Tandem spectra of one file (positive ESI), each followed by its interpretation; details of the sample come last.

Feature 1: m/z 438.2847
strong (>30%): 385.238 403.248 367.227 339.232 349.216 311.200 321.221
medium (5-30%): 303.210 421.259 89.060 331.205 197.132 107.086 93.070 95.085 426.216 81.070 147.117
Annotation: Composition C24H40NO6+; not identified further. Likely class: Steroids and steroid derivatives. (p = 1.00). Retention time: 4.0 min.
Peaks:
81.070 = C6H9+
93.070 = C7H9+
95.085 = C7H11+
107.086 = C8H11+
147.117 = C11H15+
197.132 = C15H17+
303.210 = C23H27+
311.200 = C21H27O2+
321.221 = C23H29O+
339.232 = C23H31O2+ (loss of CH9NO4)
349.216 = C24H29O2+ (loss of H11NO4)
367.227 = C24H31O3+ (loss of H9NO3)
385.238 = C24H33O4+ (loss of 2 H2O + NH3)
403.248 = C24H35O5+ (loss of H2O + NH3)
421.259 = C24H37O6+ (loss of NH3)

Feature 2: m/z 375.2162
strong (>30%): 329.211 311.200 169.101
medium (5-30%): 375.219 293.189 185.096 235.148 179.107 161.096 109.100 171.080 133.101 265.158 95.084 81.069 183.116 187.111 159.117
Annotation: Composition C22H31O5+; not identified further. (p = 1.00). Retention time: 4.0 min.
Peaks:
159.117 = C12H15+
161.096 = C11H13O+
169.101 = C13H13+
171.080 = C12H11O+
179.107 = C11H15O2+
183.116 = C14H15+
185.096 = C13H13O+
187.111 = C13H15O+
265.158 = C19H21O+
293.189 = C21H25O+ (loss of CH6O4)
311.200 = C21H27O2+ (loss of CH2O2 + H2O)
329.211 = C21H29O3+ (loss of CH2O2)
375.219 = C22H31O5+ (precursor)

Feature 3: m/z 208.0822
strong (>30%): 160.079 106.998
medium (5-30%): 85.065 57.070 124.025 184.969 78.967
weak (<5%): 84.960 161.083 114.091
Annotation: Likely formula C8H17NOS2 ([M+H]+, ion C8H18NOS2+). Likely class: Fatty Acyls. (p = 0.99). Retention time: 4.0 min.
Peaks:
57.070 = C4H9+
78.967 = CH3S2+
85.065 = C5H9O+
106.998 = C3H7S2+
124.025 = C3H10NS2+ (loss of C5H8O)
160.079 = C7H14NOS+ (loss of CH4S)

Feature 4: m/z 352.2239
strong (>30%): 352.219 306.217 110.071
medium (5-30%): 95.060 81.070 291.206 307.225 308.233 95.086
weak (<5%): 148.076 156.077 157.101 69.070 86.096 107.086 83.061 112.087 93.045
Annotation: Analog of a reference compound (CCCCCCCCC(=O)NC(Cc1c[nH]cn1)C(=O)O); mass difference +56.0262, +C3H4O. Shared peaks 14, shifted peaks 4. Ion C18H30N3O4+, neutral C18H29N3O4. The link is tentative. Retention time: 4.1 min.
Peaks:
81.070 = C6H9+
83.061 = C4H7N2+
86.096 = C5H12N+
93.045 = C5H5N2+
95.060 = C5H7N2+
110.071 = C5H8N3+
112.087 = C5H10N3+
156.077 = C6H10N3O2+
291.206 = C17H27N2O2+ (loss of CH3NO2)
306.217 = C17H28N3O2+ (loss of CH2O2)
308.233 = C17H30N3O2+ (loss of CO2)
352.219 = C18H30N3O4+ (precursor)

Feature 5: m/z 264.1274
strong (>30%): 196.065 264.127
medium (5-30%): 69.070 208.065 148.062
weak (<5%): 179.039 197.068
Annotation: Likely formula C12H17N5S ([M+H]+, ion C12H18N5S+). Likely class: Imidazopyrimidines. (p = 0.97). Retention time: 4.1 min.
Peaks:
69.070 = C5H9+
148.062 = C6H6N5+
179.039 = C7H7N4S+ (loss of C5H11N)
196.065 = C7H10N5S+ (loss of C5H8)
208.065 = C8H10N5S+ (loss of C4H8)
264.127 = C12H18N5S+ (precursor)
Candidates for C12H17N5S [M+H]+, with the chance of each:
0.48 CSc1nc(NCC=C(C)C)c2ncn(C)c2n1
0.05 CSc1nc(NCC=C(C)C)c2c(ncn2C)n1
0.03 CSc1nc(NCC=C(C)C)c2n[nH]c(C)c2n1
0.03 CSc1nc(NCC=C(C)C)c2[nH]c(C)nc2n1 (in silico)
0.41 not listed

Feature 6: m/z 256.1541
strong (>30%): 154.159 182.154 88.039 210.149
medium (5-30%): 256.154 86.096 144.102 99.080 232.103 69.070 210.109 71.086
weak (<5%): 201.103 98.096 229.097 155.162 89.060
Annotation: Tentative composition C13H22NO4+. Likely class: Carboxylic acids and derivatives. (p = 0.89). Retention time: 4.1 min.
Peaks:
69.070 = C5H9+
71.086 = C5H11+
86.096 = C5H12N+
88.039 = C3H6NO2+
98.096 = C6H12N+
99.080 = C6H11O+
144.102 = C7H14NO2+
154.159 = C10H20N+
182.154 = C11H20NO+ (loss of C2H2O3)
210.149 = C12H20NO2+ (loss of CH2O2)
256.154 = C13H22NO4+ (precursor)

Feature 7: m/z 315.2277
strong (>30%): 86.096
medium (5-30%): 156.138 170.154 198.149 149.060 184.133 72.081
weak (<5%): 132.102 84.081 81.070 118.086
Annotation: Likely formula C16H30N2O4 ([M+H]+, ion C16H31N2O4+). Likely class: Carboxylic acids and derivatives. (p = 0.94). Retention time: 4.1 min.
Peaks:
72.081 = C4H10N+
86.096 = C5H12N+
132.102 = C6H14NO2+
149.060 = C9H9O2+
156.138 = C9H18NO+
170.154 = C10H20NO+
184.133 = C10H18NO2+
198.149 = C11H20NO2+

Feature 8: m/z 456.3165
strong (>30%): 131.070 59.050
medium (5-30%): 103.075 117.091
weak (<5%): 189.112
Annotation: Likely formula C21H42O9 ([M+NH4]+, ion C21H46NO9+). Likely class: Organooxygen compounds. (p = 0.99). Retention time: 4.2 min.
Peaks:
59.050 = C3H7O+
103.075 = C5H11O2+
117.091 = C6H13O2+
131.070 = C6H11O3+
Candidates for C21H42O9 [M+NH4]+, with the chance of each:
0.15 CC(O)COC(C)COC(C)COC(C)COC(C)COC(C)COC(C)C(=O)O (in silico)
0.05 CC(O)COC(C)COC(C)COC(C)COC(C)COC(C)COCCC(=O)O
0.80 not listed

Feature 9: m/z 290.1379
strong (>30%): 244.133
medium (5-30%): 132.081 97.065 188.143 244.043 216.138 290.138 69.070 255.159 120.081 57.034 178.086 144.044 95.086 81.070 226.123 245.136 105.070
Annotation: Composition C16H20NO4+; not identified further. (p = 0.93). Retention time: 4.3 min.
Peaks:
57.034 = C3H5O+
69.070 = C5H9+
81.070 = C6H9+
95.086 = C7H11+
97.065 = C6H9O+
105.070 = C8H9+
120.081 = C8H10N+
132.081 = C9H10N+
144.044 = C9H6NO+
178.086 = C10H12NO2+
188.143 = C13H18N+
216.138 = C14H18NO+ (loss of C2H2O3)
226.123 = C15H16NO+ (loss of CH2O2 + H2O)
244.133 = C15H18NO2+ (loss of CH2O2)
290.138 = C16H20NO4+ (precursor)

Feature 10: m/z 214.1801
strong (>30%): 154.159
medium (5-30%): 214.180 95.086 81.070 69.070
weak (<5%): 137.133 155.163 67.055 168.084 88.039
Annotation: Likely formula C12H23NO2 ([M+H]+, ion C12H24NO2+). (p = 0.71). Retention time: 4.3 min.
Peaks:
67.055 = C5H7+
69.070 = C5H9+
81.070 = C6H9+
95.086 = C7H11+
137.133 = C10H17+ (loss of C2H7NO2)
154.159 = C10H20N+ (loss of C2H4O2)
214.180 = C12H24NO2+ (precursor)
Candidates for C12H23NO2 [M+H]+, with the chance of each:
0.32 3-aminododec-6-enoic acid, CCCCCC=CCCC(N)CC(=O)O
0.68 not listed

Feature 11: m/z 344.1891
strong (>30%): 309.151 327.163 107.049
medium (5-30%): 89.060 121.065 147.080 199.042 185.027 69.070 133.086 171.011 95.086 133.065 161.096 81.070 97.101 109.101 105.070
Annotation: Tentative composition C17H30NO4S+. (p = 0.88). Retention time: 4.3 min.
Peaks:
69.070 = C5H9+
81.070 = C6H9+
95.086 = C7H11+
97.101 = C7H13+
105.070 = C8H9+
107.049 = C7H7O+
109.101 = C8H13+
121.065 = C8H9O+
133.065 = C9H9O+
147.080 = C10H11O+
161.096 = C11H13O+
171.011 = C7H7O3S+
185.027 = C8H9O3S+
199.042 = C9H11O3S+
309.151 = C17H25O3S+ (loss of H2O + NH3)
327.163 = C17H27O4S+ (loss of NH3)

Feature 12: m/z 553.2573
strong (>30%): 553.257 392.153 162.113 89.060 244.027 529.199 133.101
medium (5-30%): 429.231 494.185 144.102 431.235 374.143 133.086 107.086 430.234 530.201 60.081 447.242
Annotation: Likely formula C27H40N2O8S ([M+H]+, ion C27H41N2O8S+). (p = 0.91). Retention time: 4.4 min.
Peaks:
60.081 = C3H10N+
107.086 = C8H11+
144.102 = C7H14NO2+
162.113 = C7H16NO3+
244.027 = C9H10NO5S+
374.143 = C20H24NO4S+
392.153 = C20H26NO5S+
429.231 = C22H37O6S+
431.235 = C24H35N2O3S+
494.185 = C24H32NO8S+ (loss of C3H9N)
553.257 = C27H41N2O8S+ (precursor)

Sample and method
Species: Homo sapiens
Acquired on: Q Exactive
Study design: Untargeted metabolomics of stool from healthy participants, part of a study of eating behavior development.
Extract: ethanol-water (9:1)
Clinical group: healthy
Material: stool
Method: C18 RP-UHPLC, Q Exactive, positive mode
Project: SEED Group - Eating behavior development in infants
Keywords: Metabolomics
